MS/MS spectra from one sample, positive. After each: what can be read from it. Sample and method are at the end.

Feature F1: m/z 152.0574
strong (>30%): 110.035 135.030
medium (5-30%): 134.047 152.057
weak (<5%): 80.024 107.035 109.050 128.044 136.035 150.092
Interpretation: Assigned ions: 135.030 C5H3N4O+, 134.047 C5H4N5+, 110.035 C4H4N3O+, 109.050 C4H5N4+. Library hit: guanine; C5H5N5O; [M+H]+; c1(N)nc(=O)c2[nH]cnc2[nH]1. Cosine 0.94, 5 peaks. It comes off at 0.5 min.

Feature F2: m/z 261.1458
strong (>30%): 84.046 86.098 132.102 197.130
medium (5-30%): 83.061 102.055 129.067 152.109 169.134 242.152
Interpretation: Fragments: 197.130 C10H17N2O2+, 132.102 C6H14NO2+, 86.098 C5H12N+, 84.046 C4H6NO+. C11H21N2O5+; most likely C11H20N2O5 as [M+H]+. No structure assigned. Class: Carboxylic acids and derivatives. It comes off at 0.8 min.
Possible structures for C11H20N2O5 [M+H]+ (probability): 0.43 glutamylisoleucine, CCC(C)C(NC(=O)C(N)CCC(=O)O)C(=O)O; 0.03 Glu-Leu, CC(C)CC(NC(=O)C(N)CCC(=O)O)C(=O)O; 0.03 gamma-Glu-Ile, CCC(C)C(NC(=O)CCC(N)C(=O)O)C(=O)O; 0.51 something else

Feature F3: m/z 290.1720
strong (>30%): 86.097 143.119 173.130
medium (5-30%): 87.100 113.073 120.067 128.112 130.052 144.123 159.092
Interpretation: Fragment formulas: 143.119 C7H15N2O+, 86.097 C5H12N+. C12H24N3O5+; most likely C12H23N3O5 as [M+H]+. No structure assigned. It comes off at 0.9 min.

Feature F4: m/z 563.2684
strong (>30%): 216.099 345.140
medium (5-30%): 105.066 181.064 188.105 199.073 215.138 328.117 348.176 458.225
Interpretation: Fragment formulas: 458.225 C19H32N5O8+, 216.099 C8H14N3O4+, 105.066 C3H9N2O2+. C22H39N6O11+; most likely C22H38N6O11 as [M+H]+. No structure assigned. It comes off at 0.9 min.
Possible structures for C22H38N6O11 [M+H]+ (probability): 0.13 CCC(C)C(NC(=O)C(CCC(=O)O)NC(=O)C(CCC(N)=O)NC(=O)C(N)CO)C(=O)NC(CO)C(=O)O (in silico); 0.87 something else

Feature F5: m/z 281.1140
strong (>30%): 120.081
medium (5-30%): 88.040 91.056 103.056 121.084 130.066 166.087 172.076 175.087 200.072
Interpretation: Diagnostic: 120.081 phenylalanine immonium. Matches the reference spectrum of Asp-Phe. Formula C13H16N2O5, ion [M+H]+, structure NC(CC(=O)O)C(=O)NC(Cc1ccccc1)C(=O)O. (Organic acids and derivatives / Carboxylic acids and derivatives). It comes off at 1.5 min.

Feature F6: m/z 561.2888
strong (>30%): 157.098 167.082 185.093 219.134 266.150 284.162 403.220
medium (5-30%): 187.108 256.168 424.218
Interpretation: Assigned ions: 403.220 C17H31N4O7+, 185.093 C8H13N2O3+, 167.082 C8H11N2O2+. C23H41N6O10+; most likely C23H40N6O10 as [M+H]+. No structure assigned. Class: Polypeptides. It comes off at 2.2 min.

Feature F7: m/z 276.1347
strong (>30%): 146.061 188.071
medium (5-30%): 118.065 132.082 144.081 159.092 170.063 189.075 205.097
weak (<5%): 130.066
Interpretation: Assigned ions: 188.071 C11H10NO2+, 159.092 C10H11N2+, 146.061 C9H8NO+, 144.081 C10H10N+. C14H18N3O3+; most likely C14H17N3O3 as [M+H]+. No structure assigned. Class: Carboxylic acids and derivatives. It comes off at 2.4 min.
Possible structures for C14H17N3O3 [M+H]+ (probability): 0.54 Alanyl-tryptophan, CC(N)C(=O)NC(Cc1c[nH]c2ccccc12)C(=O)O; 0.46 something else

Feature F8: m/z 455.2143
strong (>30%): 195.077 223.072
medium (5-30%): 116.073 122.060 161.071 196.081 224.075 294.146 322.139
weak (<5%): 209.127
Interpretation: No confident match or formula. It comes off at 2.4 min.

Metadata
Sample origin: Acinonyx jubatus
Mass spectrometer: maXis
Preparation in this study: Dried stool extracted with 50% methanol, homogenized, centrifuged; UHPLC Kinetex C18 with water/acetonitrile 0.1% formic acid gradient; maXis Q-TOF, positive ESI, data-dependent MS/MS.
Run details: treatment: pre-transition diet; material: feces; health: healthy
Project: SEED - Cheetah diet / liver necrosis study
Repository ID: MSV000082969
